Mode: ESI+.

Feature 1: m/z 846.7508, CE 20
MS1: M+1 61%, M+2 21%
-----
109.100; I=6 [C8H13+]
239.238; I=6
261.221; I=13 [C18H29O+]
549.487; I=10 [C35H65O4+]
551.502; I=46 [C35H67O4+]
552.504; I=18
573.486; I=100 [C37H65O4+]
574.488; I=38
575.499; I=19
576.505; I=5
846.757; I=14 [precursor]
-----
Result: triacylglycerol; TG 50:3; C53H96O6; [M+NH4]+. Sum composition; the individual chains are not resolved. It comes off at 8.2 min.

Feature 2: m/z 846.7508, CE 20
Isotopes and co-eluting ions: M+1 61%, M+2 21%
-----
239.236; I=7 [C16H31O+]
243.211; I=5 [C18H27+]
261.221; I=16 [C18H29O+]
549.487; I=6 [C35H65O4+]
551.501; I=49 [C35H67O4+]
552.505; I=20
573.485; I=100 [C37H65O4+]
574.490; I=47
575.499; I=17
576.504; I=6
846.752; I=21 [precursor]
-----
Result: Level 3: TG 50:3 | C53H96O6 | [M+NH4]+. It comes off at 8.2 min.

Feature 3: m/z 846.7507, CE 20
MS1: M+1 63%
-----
261.222; I=13 [C18H29O+]
313.272; I=5
551.502; I=47 [C35H67O4+]
552.505; I=21
573.487; I=100 [C37H65O4+]
574.492; I=45
575.495; I=10
846.750; I=18 [precursor]
-----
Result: Level 3: TG 50:3 | C53H96O6 | [M+NH4]+. It comes off at 8.2 min.

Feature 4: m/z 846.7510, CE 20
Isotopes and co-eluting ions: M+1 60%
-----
239.239; I=5
261.217; I=14
317.252; I=5
551.501; I=46 [C35H67O4+]
552.507; I=18
573.486; I=100 [C37H65O4+]
574.492; I=41
575.495; I=11
846.744; I=15
-----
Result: triacylglycerol; TG 50:3; C53H96O6; [M+NH4]+. It comes off at 8.2 min.

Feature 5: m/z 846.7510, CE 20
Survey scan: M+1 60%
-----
109.102; I=5 [C8H13+]
239.236; I=6 [C16H31O+]
261.221; I=14 [C18H29O+]
313.272; I=7
551.500; I=41
552.508; I=17
573.487; I=100 [C37H65O4+]
574.490; I=40
575.483; I=9
846.757; I=18 [precursor]
-----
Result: Level 3: TG 50:3 | C53H96O6 | [M+NH4]+. Sum composition; the individual chains are not resolved. It comes off at 8.2 min.

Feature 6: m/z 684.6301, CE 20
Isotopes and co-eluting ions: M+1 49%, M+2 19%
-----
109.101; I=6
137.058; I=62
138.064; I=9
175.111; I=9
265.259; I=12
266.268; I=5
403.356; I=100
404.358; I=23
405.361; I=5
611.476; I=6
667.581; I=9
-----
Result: Unassigned. It comes off at 8.3 min.

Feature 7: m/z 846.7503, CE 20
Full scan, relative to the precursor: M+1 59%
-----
123.115; I=14
239.234; I=9
244.217; I=12 [C18H28+•]
261.219; I=26
262.221; I=16
313.271; I=10
317.243; I=6
455.772; I=5
551.490; I=40
551.514; I=37
552.494; I=12
552.515; I=9
553.496; I=6
573.487; I=100 [C37H65O4+]
574.485; I=31 [C36H64NO4+]
574.514; I=17
575.488; I=21 [C36H65NO4+•]
575.515; I=6
829.715; I=5
830.745; I=7
-----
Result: Ion formula C53H100NO6+; adduct and structure open. Likely class: Glycerolipids. It comes off at 8.3 min.

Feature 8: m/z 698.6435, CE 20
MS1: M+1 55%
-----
135.079; I=5
151.075; I=50 [C9H11O2+]
152.078; I=6
161.094; I=5
175.111; I=11 [C12H15O+]
189.128; I=8 [C13H17O+]
399.360; I=6 [C28H47O+]
415.318; I=6
417.371; I=100 [C28H49O2+]
418.374; I=31
681.617; I=14 [C46H81O3+]
682.623; I=7
-----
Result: Ion C46H84NO3+, likely [M+NH4]+ of C46H80O3; structure open. It comes off at 8.3 min.
Possible structures for C46H80O3 [M+NH4]+ (probability): CCCCCCCCC=CCCCCCCCC(=O)Oc1cc2c(c(C)c1C)OC(C)(CCCC(C)CCCC(C)CCCC(C)C)CC2 (in silico), p=17%; CCCCCCCCC=CCCCCCCCC(=O)Oc1cc(C)c2c(c1C)CCC(C)(CCCC(C)CCCC(C)CCCC(C)C)O2 (in silico), p=3%; other, p=80%

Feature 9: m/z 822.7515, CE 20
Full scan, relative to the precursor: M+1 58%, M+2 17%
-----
549.484; I=100
550.489; I=52
551.501; I=67 [C35H67O4+]
552.476; I=5
552.511; I=10
553.513; I=4
-----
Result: Level 3: TG 48:1 | C51H96O6 | [M+NH4]+. Only the total of carbons and double bonds is known. It comes off at 8.4 min.

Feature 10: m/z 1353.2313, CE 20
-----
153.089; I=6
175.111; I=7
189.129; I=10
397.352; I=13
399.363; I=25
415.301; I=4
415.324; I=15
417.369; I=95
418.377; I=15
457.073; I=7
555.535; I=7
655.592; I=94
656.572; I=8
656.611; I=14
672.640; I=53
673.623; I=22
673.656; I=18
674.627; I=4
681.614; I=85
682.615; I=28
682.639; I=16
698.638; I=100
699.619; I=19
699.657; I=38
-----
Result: Unknown. It comes off at 8.4 min.

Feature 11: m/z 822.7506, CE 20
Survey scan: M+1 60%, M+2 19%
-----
549.485; I=100 [C35H65O4+]
550.492; I=44
551.503; I=60 [C35H67O4+]
552.505; I=22
-----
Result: triacylglycerol; TG 48:1; C51H96O6; [M+NH4]+. Sum composition; the individual chains are not resolved. It comes off at 8.4 min.

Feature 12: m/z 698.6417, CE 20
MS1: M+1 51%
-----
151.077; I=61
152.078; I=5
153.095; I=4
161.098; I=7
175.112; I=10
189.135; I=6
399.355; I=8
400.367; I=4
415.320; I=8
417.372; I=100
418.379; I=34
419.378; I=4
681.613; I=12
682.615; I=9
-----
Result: Not annotated. It comes off at 8.4 min.

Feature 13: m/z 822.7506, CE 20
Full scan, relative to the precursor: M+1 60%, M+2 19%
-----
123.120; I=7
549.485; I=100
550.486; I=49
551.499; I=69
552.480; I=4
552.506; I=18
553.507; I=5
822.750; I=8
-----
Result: triacylglycerol; TG 48:1; C51H96O6; [M+NH4]+. It comes off at 8.4 min.

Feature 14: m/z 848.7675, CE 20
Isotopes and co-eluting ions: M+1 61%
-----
149.136; I=4
239.238; I=7 [C16H31O+]
313.270; I=6
549.487; I=7 [C35H65O4+]
551.503; I=46 [C35H67O4+]
552.505; I=24
553.513; I=6
575.501; I=100 [C37H67O4+]
576.506; I=35
577.516; I=17
578.519; I=4
848.777; I=13 [precursor]
-----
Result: Lipid: TG 50:2 (C53H98O6, [M+NH4]+). It comes off at 8.4 min.

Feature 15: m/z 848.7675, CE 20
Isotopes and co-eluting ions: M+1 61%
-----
109.102; I=4 [C8H13+]
239.237; I=6 [C16H31O+]
263.235; I=4
549.494; I=7
551.502; I=62 [C35H67O4+]
552.506; I=24
575.501; I=100 [C37H67O4+]
576.504; I=44
577.514; I=11
578.518; I=4
848.768; I=11 [precursor]
-----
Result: triacylglycerol; TG 50:2; C53H98O6; [M+NH4]+. It comes off at 8.5 min.

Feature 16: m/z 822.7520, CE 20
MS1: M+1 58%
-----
123.121; I=6
219.210; I=5 [C16H27+]
239.237; I=9 [C16H31O+]
285.247; I=7
313.279; I=4
549.486; I=100 [C35H65O4+]
550.486; I=22
551.499; I=68
552.506; I=32
822.761; I=6 [precursor]
-----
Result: Level 3: TG 48:1 | C51H96O6 | [M+NH4]+. It comes off at 8.5 min.

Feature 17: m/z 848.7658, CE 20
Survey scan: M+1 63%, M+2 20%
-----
239.239; I=4
263.235; I=4
551.500; I=55
552.504; I=24
575.502; I=100 [C37H67O4+]
576.504; I=43
577.512; I=13
848.767; I=17 [precursor]
-----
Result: [M+NH4]+ of TG 50:2, C53H98O6 (rule-based lipid annotation). Only the total of carbons and double bonds is known. It comes off at 8.5 min.

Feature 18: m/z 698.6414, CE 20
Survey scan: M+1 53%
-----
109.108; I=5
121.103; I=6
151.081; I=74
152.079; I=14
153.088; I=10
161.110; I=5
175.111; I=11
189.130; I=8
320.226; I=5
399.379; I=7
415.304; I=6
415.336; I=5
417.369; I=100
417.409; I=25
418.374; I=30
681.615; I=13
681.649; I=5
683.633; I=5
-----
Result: No confident match or formula. It comes off at 8.5 min.

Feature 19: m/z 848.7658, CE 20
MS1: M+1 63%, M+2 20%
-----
239.240; I=6
263.239; I=5
551.500; I=65
552.507; I=24
553.510; I=4
575.501; I=100 [C37H67O4+]
576.505; I=47
577.513; I=11
848.766; I=16 [precursor]
-----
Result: [M+NH4]+ of TG 50:2, C53H98O6 (rule-based lipid annotation). It comes off at 8.5 min.

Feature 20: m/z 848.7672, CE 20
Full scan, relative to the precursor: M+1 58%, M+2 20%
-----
239.236; I=8 [C16H31O+]
263.237; I=4 [C18H31O+]
551.501; I=66 [C35H67O4+]
552.484; I=7
552.506; I=23
575.502; I=100 [C37H67O4+]
576.505; I=46
577.519; I=11 [C37H69O4+]
848.766; I=16 [precursor]
-----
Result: Lipid: TG 50:2 (C53H98O6, [M+NH4]+). Sum composition; the individual chains are not resolved. It comes off at 8.5 min.

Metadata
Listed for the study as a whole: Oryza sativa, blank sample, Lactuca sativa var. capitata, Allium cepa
Acquired on: Waters Xevo G2 Q-Tof
This injection: organism: Prunus mume; tissue: fruit
Dataset: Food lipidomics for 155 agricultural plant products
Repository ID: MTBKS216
